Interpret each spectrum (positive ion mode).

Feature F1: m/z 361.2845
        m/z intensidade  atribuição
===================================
   123.0812          49   C8H11O+
   135.0792          65
   143.0854         100   C11H11+
   147.0810          79  C10H11O+
   151.0751          65  C9H11O2+
   157.0997          62
   163.0740          66
   175.0735          81
   175.1115          78 C12H15O+ loss of C10H22N2O
   206.1202          55
   227.1802          64 C17H23+ loss of C5H14N2O2
   245.1906          60 C17H25O+ loss of C5H12N2O
   255.1736          49
   344.2575          82 C22H34NO2+ loss of NH3
Result: The ion is C22H37N2O2+. RT 296 s.

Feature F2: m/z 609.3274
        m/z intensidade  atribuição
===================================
   299.1413          32
   301.1501          14 C12H21N4O5+
   331.1642          14 C18H23N2O4+
   343.1652          22 C19H23N2O4+
   344.1707          26 C16H26NO7+
   359.1589         100 C19H23N2O5+
   360.1622          17
   464.2126          13
   466.2317          78 C26H32N3O5+ loss of C7H13NO2
   467.2404          55 C28H35O6+ loss of C5H10N4O
   468.2466          45 C26H34N3O5+ loss of C7H11NO2
   484.2463          16
   591.3160          38 C33H43N4O6+ loss of H2O
   592.3165          15
Result: C33H45N4O7+; most likely C33H44N4O7 as [M+H]+. No structure assigned. Likely class: Tetrapyrroles and derivatives. RT 237 s.

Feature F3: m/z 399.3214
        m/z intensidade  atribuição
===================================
    95.0856          38    C7H11+
   107.0855          33    C8H11+
   109.1008          39    C8H13+
   133.1011          33   C10H13+
   135.1159          37   C10H15+
   161.1311          35
   168.1019          68 C9H14NO2+
   272.1286          55
   274.1422          40
   316.2621          79 C21H34NO+ loss of CH9NO3
   334.2736          71 C21H36NO2+ loss of CH7NO2
   363.2986         100 C22H39N2O2+ loss of 2 H2O
   364.2852          51 C22H38NO3+ loss of H2O + NH3
   381.3111          41 C22H41N2O3+ loss of H2O
Result: C22H43N2O4+; most likely C22H42N2O4 as [M+H]+. No structure assigned. RT 292 s.

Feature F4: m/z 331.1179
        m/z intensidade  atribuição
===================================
   107.0485          44    C7H7O+
   145.0647          24 C10H9O+ loss of C8H10O5
   173.0597          24 C11H9O2+ loss of C7H10O4
   207.0806          35 C15H11O+ loss of C3H8O5
   221.0959          56 C16H13O+ loss of C2H6O5
   225.0913          74 C15H13O2+ loss of C3H6O4
   231.0810          29 C17H11O+ loss of CH8O5
   249.0905         100 C17H13O2+ loss of CH6O4
   253.0854          24 C16H13O3+ loss of C2H6O3
   267.1010          93 C17H15O3+ loss of CH2O2 + H2O
   268.1051          27
   271.0979          27
   277.0843          54 C18H13O3+ loss of 3 H2O
   295.0962          33 C18H15O4+ loss of 2 H2O
Result: C18H19O6+; most likely C18H18O6 as [M+H]+. No structure assigned. RT 223 s.

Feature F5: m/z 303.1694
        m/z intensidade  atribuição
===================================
   148.0761          13 C9H10NO+ loss of C8H13NO2
   151.0743          12 C9H11O2+ loss of C8H12N2O
   166.0858          14 C9H12NO2+ loss of C8H11NO
   206.1133          13
   215.1173          35 C13H15N2O+ loss of C4H8O2
   224.1243          22
   226.1224          16 C15H16NO+ loss of C2H7NO2
   228.1260          20 C14H16N2O+•
   229.1335          25 C14H17N2O+ loss of C3H6O2
   230.1380          20
   231.1463          12
   243.1496         100 C15H19N2O+ loss of C2H4O2
   244.1516          20
   303.1684          21 C17H23N2O3+ precursor
Result: C17H23N2O3+; most likely C17H22N2O3 as [M+H]+. No structure assigned. RT 290 s.
Possible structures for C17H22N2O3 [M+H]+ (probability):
  0.15 CCC1=C(C)C(=O)NC1=Cc1[nH]c(C)c(CCC(=O)O)c1C
  0.05 CCC1=C(CC)C(=Cc2[nH]cc(CCC(=O)O)c2C)NC1=O
  0.03 CCC1=C(C)C(=O)NC1=Cc1cc(C)c(CCCC(=O)O)[nH]1
  0.77 something else

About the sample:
Species: Mus musculus
Instrument: maXis
Sample metadata: time: day after treatment: d13; material: feces; treatment stage: Post-treatment; treatment: drinking water only (control); method: C18 reverse phase, positive ESI LC-MS/MS
Keywords: Metabolomics
MassIVE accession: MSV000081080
